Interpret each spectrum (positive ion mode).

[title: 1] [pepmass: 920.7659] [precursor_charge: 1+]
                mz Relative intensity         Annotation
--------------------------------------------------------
          623.5031               39.0        C41H67O4+
          599.5022              100.0        C39H67O4+
          337.2733               51.4        C21H37O3+
          263.2366               25.9         C18H31O+
          203.1792               34.1          C15H23+
          135.1166               23.2          C10H15+
          133.1010               31.9          C10H13+
          121.1009               33.3           C9H13+
          119.0853               27.8           C9H11+
          109.1008               29.3           C8H13+
          105.0696               22.6            C8H9+
           95.0851               45.6           C7H11+
           93.0694               22.4            C7H9+
           91.0537               24.4            C7H7+
END
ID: triacylglycerol; TG 56:8; C59H98O6; [M+NH4]+. RT = 1598 s

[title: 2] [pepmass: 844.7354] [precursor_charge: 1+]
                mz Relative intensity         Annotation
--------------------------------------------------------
          599.5017               38.5        C39H67O4+
          573.4863               54.5        C37H65O4+
          571.4706               12.3        C37H63O4+
          549.4859               18.9        C35H65O4+
          547.4706              100.0        C35H63O4+
          545.4555               11.7        C35H61O4+
          263.2362               14.3         C18H31O+
          237.2208               10.0         C16H29O+
          137.1321                7.4          C10H17+
          135.1165               13.9          C10H15+
          123.1164               11.4           C9H15+
          121.1008               13.5           C9H13+
          109.1007               13.5           C8H13+
           95.0850               19.9           C7H11+
END
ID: Lipid: TG 50:4 (C53H94O6, [M+NH4]+). Sum composition; the individual chains are not resolved. RT = 1602 s

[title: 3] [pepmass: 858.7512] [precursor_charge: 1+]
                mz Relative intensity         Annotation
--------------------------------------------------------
          599.5021               34.6        C39H67O4+
          587.5022               29.7        C38H67O4+
          573.4866               27.0        C37H65O4+
          562.4902               11.4
          561.4869              100.0        C36H65O4+
          559.4712                7.2        C36H63O4+
          263.2363               16.6         C18H31O+
          149.1323                6.6          C11H17+
          137.1321                6.7          C10H17+
          135.1166                9.6          C10H15+
          123.1164               10.2           C9H15+
          121.1008               11.4           C9H13+
          109.1008               13.8           C8H13+
           95.0850               20.0           C7H11+
END
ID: [M+NH4]+ of TG 51:4, C54H96O6 (rule-based lipid annotation). RT = 1615 s

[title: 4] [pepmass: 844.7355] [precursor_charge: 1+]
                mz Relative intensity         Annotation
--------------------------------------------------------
          577.5178               78.0        C37H69O4+
          575.5030               33.9        C37H67O4+
          573.4861               35.3        C37H65O4+
          571.4714               95.1        C37H63O4+
          551.5022               28.2        C35H67O4+
          549.4869               49.5        C35H65O4+
          547.4711               28.6        C35H63O4+
          545.4558               38.9        C35H61O4+
          523.4708              100.0        C33H63O4+
          313.2730               52.9        C19H37O3+
          123.1165               29.4           C9H15+
          121.1008               28.1           C9H13+
          109.1008               36.6           C8H13+
           95.0851               54.6           C7H11+
END
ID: Lipid: TG 50:4 (C53H94O6, [M+NH4]+). RT = 1620 s

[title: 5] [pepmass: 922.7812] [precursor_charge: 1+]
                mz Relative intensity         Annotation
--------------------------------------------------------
          906.5247                2.9
          905.7551              100.0 C59H101O6+ (loss of NH3)
          887.7608                6.2
          651.5483                5.3
          649.5319               28.5
          627.5516                2.7
          625.4960               29.4
          623.5289               14.9
          601.5480               49.1
          599.5316                4.2
          577.5070                2.4
          575.5009               27.4        C37H67O4+
          573.5253                2.6
          313.2741                4.7        C19H37O3+
END
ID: C59H104NO6+; most likely C59H100O6 as [M+NH4]+. No structure assigned. Class: Glycerolipids. Estimated probability 1.00. RT = 1621 s

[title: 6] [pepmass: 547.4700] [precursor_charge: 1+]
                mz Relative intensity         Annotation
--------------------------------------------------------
          547.4713              100.0 C35H63O4+ (precursor)
          263.2368                5.6         C18H31O+
          237.2211               11.8         C16H29O+
          219.2106                5.9          C16H27+
          211.2056                4.8         C14H27O+
          149.1322                5.7          C11H17+
          137.1323                5.9          C10H17+
          135.1167               12.3          C10H15+
          123.1166                9.0           C9H15+
          121.1009               11.9           C9H13+
          111.1166                4.9           C8H15+
          109.1009               11.9           C8H13+
           97.1008                6.9           C7H13+
           95.0851               16.7           C7H11+
END
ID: Ion formula C35H63O4+; adduct and structure open. Class: Glycerolipids. Estimated probability 0.97. RT = 1626 s

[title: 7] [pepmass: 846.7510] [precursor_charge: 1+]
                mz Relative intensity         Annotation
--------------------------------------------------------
          601.5187               23.3        C39H69O4+
          575.5028               76.3        C37H67O4+
          573.4868               74.4        C37H65O4+
          549.4868              100.0        C35H65O4+
          547.4711               33.9        C35H63O4+
          263.2365               13.0         C18H31O+
          237.2210               14.4         C16H29O+
          149.1321                7.6          C11H17+
          135.1166               11.0          C10H15+
          123.1165               13.0           C9H15+
          121.1008               10.7           C9H13+
          109.1008               17.7           C8H13+
           97.1008                8.3           C7H13+
           95.0851               19.9           C7H11+
END
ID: Lipid: TG 50:3 (C53H96O6, [M+NH4]+). RT = 1631 s

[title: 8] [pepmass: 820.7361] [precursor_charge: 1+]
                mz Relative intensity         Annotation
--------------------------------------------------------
          577.5172               10.7        C37H69O4+
          575.5025               75.2        C37H67O4+
          549.4864               49.1        C35H65O4+
          547.4707              100.0        C35H63O4+
          523.4707               82.3        C33H63O4+
          521.4556               34.8        C33H61O4+
          263.2363                9.4         C18H31O+
          239.2363               10.5         C16H31O+
          237.2208                8.7         C16H29O+
          211.2053               12.2         C14H27O+
          123.1165               13.2           C9H15+
          121.1008                8.8           C9H13+
          109.1008               18.4           C8H13+
           95.0851               23.6           C7H11+
END
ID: [M+NH4]+ of TG 48:2, C51H94O6 (rule-based lipid annotation). RT = 1632 s

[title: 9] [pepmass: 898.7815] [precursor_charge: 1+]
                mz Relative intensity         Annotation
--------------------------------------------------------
          603.5342                4.9        C39H71O4+
          601.5182              100.0        C39H69O4+
          599.5025               57.6        C39H67O4+
          337.2742                5.1        C21H37O3+
          265.2519               11.8         C18H33O+
          263.2365               14.8         C18H31O+
          245.2262                5.0          C18H29+
          149.1321                6.1          C11H17+
          135.1166                8.5          C10H15+
          123.1167                8.1           C9H15+
          121.1009                9.4           C9H13+
          109.1008               12.1           C8H13+
          107.0852                5.0           C8H11+
           95.0851               15.9           C7H11+
END
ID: Level 3: TG 54:5 | C57H100O6 | [M+NH4]+. RT = 1633 s

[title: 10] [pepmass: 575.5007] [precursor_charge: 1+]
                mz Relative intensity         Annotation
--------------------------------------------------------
          575.5023              100.0 C37H67O4+ (precursor)
          263.2366               17.8         C18H31O+
          239.2366               10.0         C16H31O+
          161.1322                5.9          C12H17+
          149.1322                7.3          C11H17+
          137.1322               10.8          C10H17+
          135.1166               11.6          C10H15+
          123.1166               20.1           C9H15+
          121.1009               14.5           C9H13+
          109.1008               28.2           C8H13+
          107.0852                6.3           C8H11+
           97.1007               10.1           C7H13+
           95.0851               39.6           C7H11+
           93.0694                7.4            C7H9+
END
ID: Ion formula C37H67O4+; adduct and structure open. Class: Glycerolipids. Estimated probability 0.99. RT = 1635 s

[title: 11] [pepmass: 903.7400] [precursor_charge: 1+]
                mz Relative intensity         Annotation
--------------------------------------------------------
          903.7402              100.0 C57H100NaO6+ (precursor)
          646.4816                0.7
          625.5172                2.0
          623.5007               15.8
          621.4850               13.2
          603.5327                1.6
          601.5185               12.5        C39H69O4+
          599.5026                8.8        C39H67O4+
          597.4853                0.7
          303.2288                1.0      C18H32NaO2+
          265.2523                1.1         C18H33O+
          263.2370                1.1         C18H31O+
          109.1009                0.8           C8H13+
           95.0850                1.1           C7H11+
END
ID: C57H100NaO6+; most likely C57H100O6 as [M+Na]+. No structure assigned. Class: Glycerolipids. Estimated probability 0.95. RT = 1636 s

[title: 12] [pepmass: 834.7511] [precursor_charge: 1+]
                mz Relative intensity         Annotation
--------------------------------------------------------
          589.5182               23.3        C38H69O4+
          575.5023               64.9        C37H67O4+
          563.5024               95.3        C36H67O4+
          561.4869               76.6        C36H65O4+
          549.4865               71.2        C35H65O4+
          537.4865               21.1        C34H65O4+
          535.4708              100.0        C34H63O4+
          237.2208               19.8         C16H29O+
          135.1165               19.2          C10H15+
          123.1165               18.1           C9H15+
          121.1008               20.9           C9H13+
          109.1007               21.7           C8H13+
           97.1007               14.8           C7H13+
           95.0850               32.1           C7H11+
END
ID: triacylglycerol; TG 49:2; C52H96O6; [M+NH4]+. RT = 1640 s

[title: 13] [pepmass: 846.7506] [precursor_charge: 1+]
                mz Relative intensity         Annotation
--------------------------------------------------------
          577.5184               15.0        C37H69O4+
          575.5031               55.2        C37H67O4+
          573.4871              100.0        C37H65O4+
          551.5029               61.9        C35H67O4+
          549.4871               59.3        C35H65O4+
          547.4715               27.8        C35H63O4+
          313.2734               31.3        C19H37O3+
          239.2366               18.3         C16H31O+
          163.1478                9.8          C12H19+
          135.1167               13.8          C10H15+
          123.1166               13.5           C9H15+
          121.1010               17.8           C9H13+
          109.1009               20.9           C8H13+
           95.0851               29.2           C7H11+
END
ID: [M+NH4]+ of TG 50:3, C53H96O6 (rule-based lipid annotation). RT = 1641 s

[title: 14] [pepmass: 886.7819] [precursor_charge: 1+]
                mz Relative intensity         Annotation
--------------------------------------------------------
          601.5181               76.3        C39H69O4+
          599.5028               11.9        C39H67O4+
          590.5214               11.4
          589.5183              100.0        C38H69O4+
          587.5024               84.1        C38H67O4+
          265.2520               14.7         C18H33O+
          263.2367               15.5         C18H31O+
          251.2365               13.1         C17H31O+
          149.1322               11.0          C11H17+
          135.1166               16.4          C10H15+
          123.1165               12.1           C9H15+
          121.1008               16.4           C9H13+
          109.1008               17.8           C8H13+
           95.0851               26.4           C7H11+
END
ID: [M+NH4]+ of TG 53:4, C56H100O6 (rule-based lipid annotation). RT = 1644 s

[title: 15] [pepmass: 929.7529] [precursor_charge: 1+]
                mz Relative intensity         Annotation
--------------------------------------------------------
          929.7557              100.0 C59H102NaO6+ (precursor)
          674.5189                5.5
          673.5150               12.5      C43H70NaO4+
          651.5333                6.9
          649.5159                5.1
          648.5035                5.0
          647.5001               12.8
          627.5331                2.8
          626.5213                3.2
          625.5173                8.7
          599.5001                4.3
          597.4845                4.6
          577.5179                4.4        C37H69O4+
          575.5028                4.0        C37H67O4+
END
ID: Ion formula probably C59H102NaO6+. RT = 1646 s

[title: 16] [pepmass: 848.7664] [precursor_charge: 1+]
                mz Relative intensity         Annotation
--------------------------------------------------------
          603.5339               13.5        C39H71O4+
          577.5179               62.5        C37H69O4+
          575.5026               73.2        C37H67O4+
          549.4866              100.0        C35H65O4+
          265.2518               14.1         C18H33O+
          239.2364                6.0         C16H31O+
          237.2209                9.7         C16H29O+
          137.1322                5.3          C10H17+
          135.1166                9.4          C10H15+
          123.1166                6.9           C9H15+
          121.1009                7.8           C9H13+
          109.1007               11.4           C8H13+
           97.1007                7.4           C7H13+
           95.0851               15.0           C7H11+
END
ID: [M+NH4]+ of TG 50:2, C53H98O6 (rule-based lipid annotation). RT = 1651 s

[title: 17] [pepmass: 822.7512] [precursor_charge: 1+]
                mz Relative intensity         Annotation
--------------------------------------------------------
          577.5175               45.5        C37H69O4+
          551.5022               23.4        C35H67O4+
          549.4866              100.0        C35H65O4+
          523.4709               55.3        C33H63O4+
          265.2518                7.7         C18H33O+
          239.2366                9.2         C16H31O+
          237.2217                3.9
          211.2054                6.6         C14H27O+
          137.1325                4.3          C10H17+
          123.1165                6.2           C9H15+
          121.1008                4.0           C9H13+
          109.1008               10.7           C8H13+
           97.1007                4.9           C7H13+
           95.0851               12.1           C7H11+
END
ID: Lipid: TG 48:1 (C51H96O6, [M+NH4]+). RT = 1653 s

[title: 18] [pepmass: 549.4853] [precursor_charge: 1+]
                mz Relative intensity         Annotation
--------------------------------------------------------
          549.4866              100.0 C35H65O4+ (precursor)
          239.2363                9.6         C16H31O+
          237.2209               16.0         C16H29O+
          219.2103                9.3          C16H27+
          149.1321               11.6          C11H17+
          137.1321               14.7          C10H17+
          135.1166               24.9          C10H15+
          123.1165               22.3           C9H15+
          121.1009               23.4           C9H13+
          111.1165               13.0           C8H15+
          109.1008               34.9           C8H13+
           97.1007               21.9           C7H13+
           95.0851               51.4           C7H11+
           93.0694                6.7            C7H9+
END
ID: Ion formula C35H65O4+; adduct and structure open. Class: Glycerolipids. Estimated probability 0.99. RT = 1654 s

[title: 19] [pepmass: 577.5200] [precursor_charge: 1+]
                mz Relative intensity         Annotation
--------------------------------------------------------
          577.5168              100.0 C37H69O4+ (precursor)
          265.2521               16.9         C18H33O+
          247.2417                7.5          C18H31+
          239.2366               11.7         C16H31O+
          149.1322                7.9          C11H17+
          137.1322                7.0          C10H17+
          135.1166               14.8          C10H15+
          123.1165               14.0           C9H15+
          121.1009               15.3           C9H13+
          111.1165                7.8           C8H15+
          109.1008               26.3           C8H13+
           97.1007               16.6           C7H13+
           95.0851               36.7           C7H11+
           93.0694                4.7            C7H9+
END
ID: C37H69O4+; most likely C37H70O5 as [M+H-H2O]+. No structure assigned. Class: Glycerolipids. Estimated probability 0.95. RT = 1655 s

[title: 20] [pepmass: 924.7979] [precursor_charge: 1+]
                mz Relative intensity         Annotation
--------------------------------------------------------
          651.5335               25.8        C43H71O4+
          625.5181               38.5        C41H69O4+
          603.5339              100.0        C39H71O4+
          577.5182               86.3        C37H69O4+
          341.3046               24.5        C21H41O3+
          339.2888               29.7        C21H39O3+
          265.2521               22.5         C18H33O+
          203.1791               43.1          C15H23+
          133.1010               26.9          C10H13+
          121.1009               26.0           C9H13+
          119.0853               26.5           C9H11+
          109.1008               28.0           C8H13+
           95.0851               42.0           C7H11+
           91.0538               23.3            C7H7+
END
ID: [M+NH4]+ of TG 56:6, C59H102O6 (rule-based lipid annotation). RT = 1658 s

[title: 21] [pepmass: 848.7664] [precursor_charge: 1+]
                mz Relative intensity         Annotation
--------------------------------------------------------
          603.5341                6.1        C39H71O4+
          577.5179               31.1        C37H69O4+
          575.5026              100.0        C37H67O4+
          551.5026               39.1        C35H67O4+
          549.4868               48.2        C35H65O4+
          313.2733                5.2        C19H37O3+
          265.2520                7.4         C18H33O+
          263.2366                5.5         C18H31O+
          239.2365               11.6         C16H31O+
          135.1166                5.5          C10H15+
          123.1166                8.3           C9H15+
          121.1008                5.5           C9H13+
          109.1008                9.7           C8H13+
           95.0851               13.1           C7H11+
END
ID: triacylglycerol; TG 50:2; C53H98O6; [M+NH4]+. RT = 1660 s

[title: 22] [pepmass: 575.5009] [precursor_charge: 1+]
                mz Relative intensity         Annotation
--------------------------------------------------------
          575.5029              100.0 C37H67O4+ (precursor)
          263.2366               23.0         C18H31O+
          239.2365               11.4         C16H31O+
          149.1323               12.3          C11H17+
          137.1323               15.2          C10H17+
          135.1167               19.5          C10H15+
          133.1011                9.7          C10H13+
          123.1166               29.2           C9H15+
          121.1009               22.0           C9H13+
          109.1009               44.8           C8H13+
          107.0853               10.2           C8H11+
           97.1008               15.9           C7H13+
           95.0851               64.9           C7H11+
           93.0695               11.7            C7H9+
END
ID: Ion formula C37H67O4+; adduct and structure open. Class: Glycerolipids. Estimated probability 0.99. RT = 1664 s

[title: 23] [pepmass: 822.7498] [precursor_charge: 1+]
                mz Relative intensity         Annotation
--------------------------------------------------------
          577.5179               36.1        C37H69O4+
          551.5024               35.4        C35H67O4+
          549.4868              100.0        C35H65O4+
          523.4711               45.7        C33H63O4+
          313.2732                8.4        C19H37O3+
          265.2520                6.4         C18H33O+
          239.2367               11.0         C16H31O+
          211.2053                5.4         C14H27O+
          137.1323                4.4          C10H17+
          135.1167                4.6          C10H15+
          123.1166                6.7           C9H15+
          109.1009                9.2           C8H13+
           97.1008                5.8           C7H13+
           95.0851               12.7           C7H11+
END
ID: [M+NH4]+ of TG 48:1, C51H96O6 (rule-based lipid annotation). Sum composition; the individual chains are not resolved. RT = 1664 s

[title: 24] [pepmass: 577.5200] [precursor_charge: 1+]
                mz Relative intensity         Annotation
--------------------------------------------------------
          577.5175              100.0 C37H69O4+ (precursor)
          265.2522               22.4         C18H33O+
          247.2418               10.2          C18H31+
          239.2365               16.1         C16H31O+
          149.1323               14.2          C11H17+
          137.1323               12.3          C10H17+
          135.1167               27.8          C10H15+
          123.1166               28.1           C9H15+
          121.1009               28.1           C9H13+
          111.1166               12.1           C8H15+
          109.1009               51.3           C8H13+
           97.1008               30.2           C7H13+
           95.0851               72.8           C7H11+
           93.0694               10.0            C7H9+
END
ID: C37H69O4+; most likely C37H70O5 as [M+H-H2O]+. No structure assigned. Class: Glycerolipids. Estimated probability 0.95. RT = 1666 s

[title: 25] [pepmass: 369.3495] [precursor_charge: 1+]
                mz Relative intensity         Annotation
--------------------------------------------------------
          369.3511              100.0 C27H45+ (precursor)
          259.2417                7.7          C19H31+
          257.2259                6.3          C19H29+
          243.2104                8.6          C18H27+
          215.1792                7.4          C16H23+
          203.1792                5.6          C15H23+
          189.1635                6.0          C14H21+
          175.1478                9.6          C13H19+
          161.1322               19.3          C12H17+
          149.1322                8.8          C11H17+
          147.1166               19.3          C11H15+
          135.1166               14.0          C10H15+
          109.1008                9.8           C8H13+
           95.0851                7.7           C7H11+
END
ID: Ion formula C27H45+; adduct and structure open. Class: Steroids and steroid derivatives. Estimated probability 1.00. RT = 1668 s

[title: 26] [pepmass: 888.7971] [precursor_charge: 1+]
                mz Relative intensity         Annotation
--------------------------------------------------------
          603.5330               39.1        C39H71O4+
          601.5197               23.5        C39H69O4+
          591.5341               27.7        C38H71O4+
          589.5181              100.0        C38H69O4+
          339.2898                5.6        C21H39O3+
          265.2519               19.9         C18H33O+
          251.2356                5.9         C17H31O+
          149.1322                6.2          C11H17+
          135.1165                9.2          C10H15+
          123.1166                7.5           C9H15+
          121.1009               12.4           C9H13+
          109.1008               14.3           C8H13+
           97.1008                8.9           C7H13+
           95.0850               18.3           C7H11+
END
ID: [M+NH4]+ of TG 53:3, C56H102O6 (rule-based lipid annotation). RT = 1668 s

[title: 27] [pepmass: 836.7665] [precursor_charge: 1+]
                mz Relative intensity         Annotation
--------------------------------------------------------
          591.5339                5.7        C38H71O4+
          577.5175               51.9        C37H69O4+
          565.5172                9.5        C36H69O4+
          563.5024              100.0        C36H67O4+
          551.5023               21.7        C35H67O4+
          549.4869               13.3        C35H65O4+
          537.4866               62.7        C34H65O4+
          265.2519                9.0         C18H33O+
          239.2364               10.6         C16H31O+
          225.2209                5.8         C15H29O+
          123.1164                7.5           C9H15+
          109.1008               10.8           C8H13+
           97.1007                6.5           C7H13+
           95.0850               15.9           C7H11+
END
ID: Level 3: TG 49:1 | C52H98O6 | [M+NH4]+. RT = 1670 s

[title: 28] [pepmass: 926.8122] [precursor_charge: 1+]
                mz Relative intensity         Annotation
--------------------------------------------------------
          653.5490               66.0        C43H73O4+
          627.5333               83.4        C41H71O4+
          603.5336               39.7        C39H71O4+
          577.5177              100.0        C37H69O4+
          339.2888               22.2        C21H39O3+
          315.2674               26.2         C22H35O+
          313.2733               14.9        C19H37O3+
          265.2519               25.7         C18H33O+
          203.1790               18.2          C15H23+
          135.1165               21.0          C10H15+
          123.1165               14.8           C9H15+
          121.1008               25.9           C9H13+
          109.1008               24.9           C8H13+
           95.0851               37.5           C7H11+
END
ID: Level 3: TG 56:5 | C59H104O6 | [M+NH4]+. RT = 1671 s

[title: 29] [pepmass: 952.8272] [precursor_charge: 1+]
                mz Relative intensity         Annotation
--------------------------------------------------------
          655.5659               24.4        C43H75O4+
          654.5538               23.0
          653.5493               96.6        C43H73O4+
          651.5335               27.0        C43H71O4+
          603.5339              100.0        C39H71O4+
          577.5181               29.0        C37H69O4+
          339.2891               21.9        C21H39O3+
          315.2676               29.6         C22H35O+
          265.2521               34.3         C18H33O+
          135.1167               33.6          C10H15+
          121.1009               38.4           C9H13+
          119.0853               21.6           C9H11+
          109.1008               35.4           C8H13+
           95.0851               52.5           C7H11+
END
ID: Lipid: TG 58:6 (C61H106O6, [M+NH4]+). RT = 1672 s

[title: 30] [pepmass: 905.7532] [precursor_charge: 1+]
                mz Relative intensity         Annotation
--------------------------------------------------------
          905.7559              100.0 C57H102NaO6+ (precursor)
          650.5204                2.5
          649.5162                9.1      C41H70NaO4+
          627.5332                5.6
          625.5159                5.5
          624.5041                4.1
          623.5005               15.7
          621.4849                3.6      C39H66NaO4+
          603.5340                5.0        C39H71O4+
          602.5223                2.5
          601.5188                9.9        C39H69O4+
          599.5010                7.2
          577.5182                6.4        C37H69O4+
          339.2891                2.0        C21H39O3+
END
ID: C57H102NaO6+; most likely C57H102O6 as [M+Na]+. No structure assigned. Class: Glycerolipids. Estimated probability 0.96. RT = 1674 s

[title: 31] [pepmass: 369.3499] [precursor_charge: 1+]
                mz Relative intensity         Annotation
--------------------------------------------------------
          369.3510              100.0 C27H45+ (precursor)
          287.2728                4.3 C21H35+ (loss of C6H10)
          259.2414                4.9          C19H31+
          257.2258                4.7          C19H29+
          243.2101                6.0          C18H27+
          215.1789                5.3          C16H23+
          189.1635                4.5          C14H21+
          175.1478                6.3          C13H19+
          161.1322               12.9          C12H17+
          149.1322                5.5          C11H17+
          147.1165               11.9          C11H15+
          135.1166                9.3          C10H15+
          109.1008                6.1           C8H13+
           95.0851                4.2           C7H11+
END
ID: Ion formula C27H45+; adduct and structure open. Class: Steroids and steroid derivatives. Estimated probability 1.00. RT = 1675 s

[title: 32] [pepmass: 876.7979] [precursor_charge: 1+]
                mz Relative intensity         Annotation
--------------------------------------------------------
          643.3364                4.4
          604.2513                3.9
          603.5345               55.8        C39H71O4+
          603.4434                4.5
          577.5175              100.0        C37H69O4+
          446.4001                3.8
          408.4459                4.0
          265.2523               16.6         C18H33O+
          247.2413                5.6          C18H31+
          147.9257                3.7
          111.1331                3.9
          109.1008                6.5           C8H13+
           97.0999                4.1
           95.0852                8.9           C7H11+
END
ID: Level 3: TG 52:2 | C55H102O6 | [M+NH4]+. RT = 1677 s

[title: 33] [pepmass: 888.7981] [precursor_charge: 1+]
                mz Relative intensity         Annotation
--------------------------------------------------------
          615.5345               15.8        C40H71O4+
          603.5334               24.8        C39H71O4+
          601.5186               63.5        C39H69O4+
          591.5344               77.5        C38H71O4+
          589.5189              100.0        C38H69O4+
          575.5031               12.7        C37H67O4+
          265.2523               18.0         C18H33O+
          263.2368               11.6         C18H31O+
          135.1167               13.2          C10H15+
          123.1167               10.5           C9H15+
          121.1009               13.2           C9H13+
          109.1009               18.1           C8H13+
           97.1008               10.5           C7H13+
           95.0852               25.7           C7H11+
END
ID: [M+NH4]+ of TG 53:3, C56H102O6 (rule-based lipid annotation). Only the total of carbons and double bonds is known. RT = 1678 s

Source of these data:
Source: Homo sapiens
MS platform: LTQ Velos ETD
Clinical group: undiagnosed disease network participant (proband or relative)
Material: blood plasma
Method: LC-MS/MS lipidomics, positive mode
Project: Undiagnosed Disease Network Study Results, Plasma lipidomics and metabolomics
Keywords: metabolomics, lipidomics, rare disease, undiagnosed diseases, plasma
